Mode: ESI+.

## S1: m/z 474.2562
70.065[21] (C4H8N+),72.081[65] (C4H10N+),84.045[10] (C4H6NO+),84.081[17] (C5H10N+),86.097[98] (C5H12N+),116.071[12] (C5H10NO2+),129.102[97] (C6H13N2O+),157.097[48] (C7H13N2O2+)
189.124[11] (C8H17N2O3+),201.124[100] (C9H17N2O3+),229.118[49] (C10H17N2O4+),243.134[9] (C11H19N2O4+),244.093[18] (C9H14N3O5+),246.145[15] (C10H20N3O4+),286.140[69] (C12H20N3O5+),287.144[10]
357.213[17] (C16H29N4O5+),385.208[13] (C17H29N4O6+ (C3H7NO2 lost))
Call: Likely formula C20H35N5O8 ([M+H]+, ion C20H36N5O8+). Likely class: Polypeptides. Confidence 0.98. RT = 2.2 min

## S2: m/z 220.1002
56.050[26] (C3H6N+),71.049[15] (C4H7O+),91.889[5],104.053[88] (C4H10NS+),105.056[5],105.070[4],107.086[4],111.044[5]
126.092[11] (C7H12NO+ (C2H6O2S lost)),133.032[39] (C5H9O2S+ (C4H9NO lost)),135.081[5],150.059[100] (C5H12NO2S+ (C4H6O lost)),151.062[6],161.132[4],162.055[18],172.097[35] (C8H14NO3+ (CH4S lost))
174.095[4] (C8H16NOS+ (CH2O2 lost)),189.091[5]
Call: Tentative: Met-C4:0 (C9H17NO3S, [M+H]+), CCCC(=O)NC(CCSC)C(=O)O, or a close isomer. RT = 2.7 min

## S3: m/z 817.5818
145.101[4] (C11H13+),159.117[5] (C12H15+),199.148[4] (C15H19+),213.164[7] (C16H21+),245.153[6] (C16H21O2+),319.242[5] (C24H31+),337.252[7] (C24H33O+),355.263[100] (C24H35O2+)
356.266[25],373.273[35] (C24H37O3+),374.277[9]
Call: Ion formula C48H81O10+; adduct and structure open. Likely class: Steroids and steroid derivatives. Confidence 1.00. RT = 4.3 min.
Ranked candidates for C24H40O5 [2M+H]+: cholic acid, CC(CCC(=O)O)C1CCC2C3C(O)CC4CC(O)CCC4(C)C3CC(O)C12C (0.30) | other (0.70)

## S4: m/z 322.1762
70.065[5] (C4H8N+),72.081[28] (C4H10N+),84.044[9] (C4H6NO+),84.081[8] (C5H10N+),86.097[9] (C5H12N+),114.055[21] (C5H8NO2+),114.091[5] (C6H12NO+),120.081[61] (C8H10N+)
121.084[5],124.076[30] (C7H10NO+),129.102[100] (C6H13N2O+),130.106[5],142.050[57] (C6H8NO3+),157.097[16] (C7H13N2O2+),166.086[35] (C9H12NO2+),170.045[7] (C7H8NO4+)
Call: Likely formula C16H23N3O4 ([M+H]+, ion C16H24N3O4+). Confidence 0.97. RT = 2.5 min

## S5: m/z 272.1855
81.070[9] (C6H9+),93.070[6] (C7H9+),95.086[8] (C7H11+),97.065[9] (C6H9O+),119.086[5] (C9H11+),120.081[42],123.081[9] (C8H11O+),124.076[8]
126.091[5],133.102[6] (C10H13+),148.076[100],150.091[13],153.091[5] (C9H13O2+),173.133[6] (C13H17+ (CH9NO4 lost)),191.143[6] (C13H19O+ (CH7NO3 lost)),227.128[5] (C12H19O4+ (C2H7N lost))
237.148[10] (C14H21O3+ (H2O + NH3 lost)),245.165[12]
Call: Ion formula C14H26NO4+; adduct and structure open. Confidence 0.96. RT = 3.6 min

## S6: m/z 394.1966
70.065[15] (C4H8N+),72.081[100] (C4H10N+),84.045[11] (C4H6NO+),84.081[11] (C5H10N+),86.097[95] (C5H12N+),102.055[12] (C4H8NO2+),116.071[12] (C5H10NO2+),118.086[13] (C5H12NO2+)
120.081[86] (C8H10N+),166.086[50] (C9H12NO2+),183.113[40] (C9H15N2O2+),185.165[59] (C10H21N2O+),186.169[8],201.124[41] (C9H17N2O3+),213.160[21] (C11H21N2O2+),229.118[9] (C10H17N2O4+)
233.165[8] (C14H21N2O+),234.112[11] (C13H16NO3+)
Call: Likely formula C19H27N3O6 ([M+H]+, ion C19H28N3O6+). Confidence 0.98. RT = 2.4 min.
Ranked candidates for C19H27N3O6 [M+H]+: Val-Glu-Phe, CC(C)C(N)C(=O)NC(CCC(=O)O)C(=O)NC(Cc1ccccc1)C(=O)O (0.47) | Glu-Val-Phe, CC(C)C(NC(=O)C(N)CCC(=O)O)C(=O)NC(Cc1ccccc1)C(=O)O (0.18) | other (0.35)

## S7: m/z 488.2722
70.065[17] (C4H8N+),72.081[59] (C4H10N+),84.045[23] (C4H6NO+),84.081[12] (C5H10N+),86.097[100] (C5H12N+),102.055[11] (C4H8NO2+),129.066[9] (C5H9N2O2+),129.102[11] (C6H13N2O+)
132.102[11] (C6H14NO2+),195.077[7] (C9H11N2O3+),201.124[6] (C9H17N2O3+),212.103[10] (C9H14N3O3+),215.139[7] (C10H19N2O3+),231.171[9] (C11H23N2O3+),240.098[13] (C10H14N3O4+),241.082[10] (C10H13N2O5+)
243.134[8] (C11H19N2O4+),258.108[11] (C10H16N3O5+)
Call: Ion formula C21H38N5O8+; adduct and structure open. Confidence 0.97. RT = 2.3 min

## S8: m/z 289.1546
57.070[8] (C4H9+),85.065[6] (C5H9O+),130.065[6] (C9H8N+),146.060[15] (C9H8NO+),155.107[5],159.092[30] (C10H11N2+),188.071[100] (C11H10NO2+),189.074[10]
205.097[33] (C11H13N2O2+ (C5H8O lost)),206.101[4],243.149[7] (C15H19N2O+ (CH2O2 lost))
Call: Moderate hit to Trp-C5:0, CCCCC(=O)NC(Cc1c[nH]c2ccccc12)C(=O)O; C16H20N2O3 as [M+H]+. The formula is firmer than the structure. RT = 3.6 min

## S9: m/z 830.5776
213.164[5] (C16H21+),243.138[19] (C16H19O2+),245.154[5] (C16H21O2+),271.169[8] (C18H23O2+),307.242[18] (C23H31+),308.245[4],335.237[20] (C24H31O+),336.240[5]
353.247[78] (C24H33O2+),354.251[20],371.258[32] (C24H35O3+),372.261[9],389.269[63] (C24H37O4+),390.272[16],407.279[100] (C24H39O5+),408.283[27]
Call: Likely formula C24H38O5 ([2M+NH4]+, ion C48H80NO10+). This ion alone may not settle the call. Confidence 0.91. RT = 4.1 min

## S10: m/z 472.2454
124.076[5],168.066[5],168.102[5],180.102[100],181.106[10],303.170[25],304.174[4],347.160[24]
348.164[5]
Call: Unassigned. RT = 3.4 min

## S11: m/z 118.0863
58.066[6] (C3H8N+ (C2H4O2 lost)),59.050[33] (C3H7O+ (C2H5NO lost)),59.073[7],60.053[3],72.081[10] (C4H10N+ (CH2O2 lost)),95.049[2],100.112[1],118.086[100] (C5H12NO2+ precursor)
Call: Ion formula C5H12NO2+; adduct and structure open. Confidence 0.99. RT = 3.9 min

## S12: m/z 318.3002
70.065[3] (C4H8N+),81.070[4] (C6H9+),88.076[11] (C4H10NO+),93.070[3] (C7H9+),95.086[3] (C7H11+),97.065[4] (C6H9O+),99.044[3] (C5H7O2+),102.091[7] (C5H12NO+)
107.086[3] (C8H11+),113.060[4] (C6H9O2+),119.086[3] (C9H11+),123.081[4] (C8H11O+),135.117[3] (C10H15+),256.263[41] (C16H34NO+ (C2H6O2 lost)),257.267[9],300.290[3] (C18H38NO2+ (H2O lost))
301.215[5],318.300[100] (C18H40NO3+ precursor)
Call: Best ion formula, uncertain: C18H40NO3+. Confidence 0.88. RT = 4.3 min

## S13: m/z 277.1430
81.070[15] (C6H9+),93.070[26] (C7H9+),95.086[17] (C7H11+),107.086[17] (C8H11+),121.101[16] (C9H13+),149.133[14] (C11H17+),157.050[32] (C7H9O4+),165.091[32] (C10H13O2+)
189.091[25] (C12H13O2+ (C4H8O2 lost)),203.107[18] (C13H15O2+ (C3H6O2 lost)),213.127[14] (C15H17O+ (CH2O2 + H2O lost)),215.107[19] (C14H15O2+ (C2H6O2 lost)),217.122[21] (C14H17O2+ (C2H4O2 lost)),226.099[16] (C15H14O2+•),231.138[100] (C15H19O2+ (CH2O2 lost)),241.122[36] (C16H17O2+ (2 H2O lost))
259.133[58] (C16H19O3+ (H2O lost)),277.143[31] (C16H21O4+ precursor)
Call: Ion formula C16H21O4+; adduct and structure open. Confidence 0.99. RT = 3.7 min.
Ranked candidates: CC1=C(C)C(=O)C(CCC2(C)CCC(=O)O2)=C(C)C1=O as [M+H]+ (0.11) | CC(=CCC1=C(C)C(=O)C(C)=C(C)C1=O)CCC(=O)O as [M+H]+ (0.07) | Tocopheronic acid, CC1=C(C)C(=O)C(CCC(C)(O)CCC(=O)O)=C(C)C1=O as [M+H-H2O]+ (0.06) | other (0.76)

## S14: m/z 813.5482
109.101[6] (C8H13+),123.080[6] (C8H11O+),180.102[6],197.134[5] (C15H17+),231.175[6] (C16H23O+),243.138[37] (C16H19O2+),244.141[8],245.153[8]
271.169[10] (C18H23O2+),307.242[30] (C23H31+),335.238[22] (C24H31O+),353.247[100] (C24H33O2+),354.251[23],371.258[42] (C24H35O3+),372.262[12],389.268[51] (C24H37O4+)
390.272[14],407.280[28] (C24H39O5+)
Call: Ion formula C48H77O10+; adduct and structure open. Likely class: Steroids and steroid derivatives. Confidence 1.00. RT = 4.1 min

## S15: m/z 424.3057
59.050[16] (C3H7O+),81.070[12] (C6H9+),93.070[9] (C7H9+),95.086[14] (C7H11+),99.044[9] (C5H7O2+),107.086[12] (C8H11+),109.101[11] (C8H13+),123.081[10] (C8H11O+)
145.101[13] (C11H13+),147.117[11] (C11H15+),149.096[8] (C10H13O+),159.117[8] (C12H15+),335.237[12] (C24H31O+ (H11NO4 lost)),353.247[48] (C24H33O2+ (H9NO3 lost)),354.251[17],371.258[100] (C24H35O3+ (2 H2O + NH3 lost))
372.261[29],389.268[23] (C24H37O4+ (H2O + NH3 lost))
Call: Ion formula C24H42NO5+; adduct and structure open. Likely class: Steroids and steroid derivatives. Confidence 1.00. RT = 3.7 min

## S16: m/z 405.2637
81.070[27] (C6H9+),83.086[26] (C6H11+),93.070[20] (C7H9+),95.086[25] (C7H11+),97.101[41] (C7H13+),107.086[31] (C8H11+),125.096[59] (C8H13O+),159.117[20] (C12H15+)
189.112[22] (C9H17O4+),227.128[23] (C12H19O4+),245.139[23] (C12H21O5+),305.226[44] (C23H29+),323.237[49] (C23H31O+ (CH6O4 lost)),333.222[22] (C24H29O+ (H8O4 lost)),351.232[100] (C24H31O2+ (3 H2O lost)),352.236[24]
369.243[80] (C24H33O3+ (2 H2O lost)),387.253[23] (C24H35O4+ (H2O lost))
Call: Ion formula C24H37O5+; adduct and structure open. Likely class: Steroids and steroid derivatives. Confidence 1.00. RT = 3.9 min

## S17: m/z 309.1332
99.044[18] (C5H7O2+),189.091[17] (C12H13O2+),195.102[28] (C11H15O3+),197.081[54] (C10H13O4+),199.076[32] (C13H11O2+),203.107[15] (C13H15O2+),211.060[15] (C10H11O5+ (C6H10O lost)),217.086[41] (C13H13O3+ (C3H8O3 lost))
227.070[16] (C14H11O3+ (C2H10O3 lost)),231.102[68] (C14H15O3+ (C2H6O3 lost)),259.096[74] (C15H15O4+ (CH6O2 lost)),260.100[15],263.128[42] (C15H19O4+ (CH2O2 lost)),273.112[15] (C16H17O4+ (2 H2O lost)),277.107[22] (C15H17O5+ (CH4O lost)),291.123[100] (C16H19O5+ (H2O lost))
292.126[19],309.133[16] (C16H21O6+ precursor)
Call: Likely formula C16H20O6 ([M+H]+, ion C16H21O6+). Confidence 0.82. RT = 4.0 min.
Ranked candidates for C16H20O6 [M+H]+: COC1=C(OC)C(=O)C(CC=C(C)CCC(=O)O)=C(C)C1=O (0.10) | COC1=C(OC)C(=O)C(CCC2(C)CCC(=O)O2)=C(C)C1=O (0.07) | COCC12C(=O)C(OC)=CC(=O)C1CC=C(C)C2CC(=O)O (0.05) | other (0.78)

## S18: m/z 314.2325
81.070[14] (C6H9+),85.028[100] (C4H5O2+),86.096[66] (C5H12N+),93.070[14] (C7H9+),95.086[16] (C7H11+),121.101[12] (C9H13+),132.102[30] (C6H14NO2+),135.117[13] (C10H15+)
149.060[21] (C9H9O2+),156.102[13] (C8H14NO2+),227.118[40],255.113[26],255.159[16] (C14H23O4+ (C3H9N lost)),269.128[24],287.139[25],296.186[11]
297.123[29],314.232[38] (C17H32NO4+ precursor)
Call: Level 3: CAR 10:1 | C17H31NO4 | [M+H]+. RT = 3.7 min

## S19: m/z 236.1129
57.034[9] (C3H5O+),81.070[9] (C6H9+),93.070[6] (C7H9+),94.065[5],95.086[9] (C7H11+),101.060[100] (C5H9O2+),102.063[10],105.070[5] (C8H9+)
107.086[6] (C8H11+),109.065[11] (C7H9O+),109.101[7] (C8H13+),119.086[6],121.101[9],159.065[74] (C7H11O4+ (C2H7NO2 lost)),160.069[5],173.133[6]
218.045[7],219.101[6]
Call: Likely formula C9H14O6 ([M+NH4]+, ion C9H18NO6+). Confidence 0.97. RT = 3.0 min.
Ranked candidates for C9H14O6 [M+NH4]+: 1,1-diacetyloxypropan-2-yl acetate, CC(=O)OC(C)C(OC(C)=O)OC(C)=O (0.13) | triacetin, CC(=O)OCC(COC(C)=O)OC(C)=O (0.04) | 1-acetyloxypropan-2-yl 2-acetyloxyacetate, CC(=O)OCC(=O)OC(C)COC(C)=O (0.03) | other (0.80)

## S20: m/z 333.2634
67.055[44] (C5H7+),69.070[26] (C5H9+),81.070[76] (C6H9+),91.054[38] (C7H7+),93.070[27] (C7H9+),95.086[100] (C7H11+),97.065[22],107.086[25] (C8H11+)
109.101[72] (C8H13+),119.086[22] (C9H11+),121.101[36] (C9H13+),123.117[33] (C9H15+),133.101[18] (C10H13+),135.117[28] (C10H15+),147.117[21] (C11H15+),261.221[38] (C18H29O+ (H8O4 lost))
279.232[90] (C18H31O2+ (3 H2O lost)),280.235[20]
Call: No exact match. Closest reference: 13,14-dihydro Prostaglandin F1-alpha, CCCCCC(O)CCC1C(O)CC(O)C1CCCCCCC(=O)O ([M+H]+ 359.2792), shifted by -26.0157 (-C2H2). Likely C18H36O5, observed as [M+H]+. Probably C2H2 fewer; the site is not known. The link is tentative. RT = 3.8 min
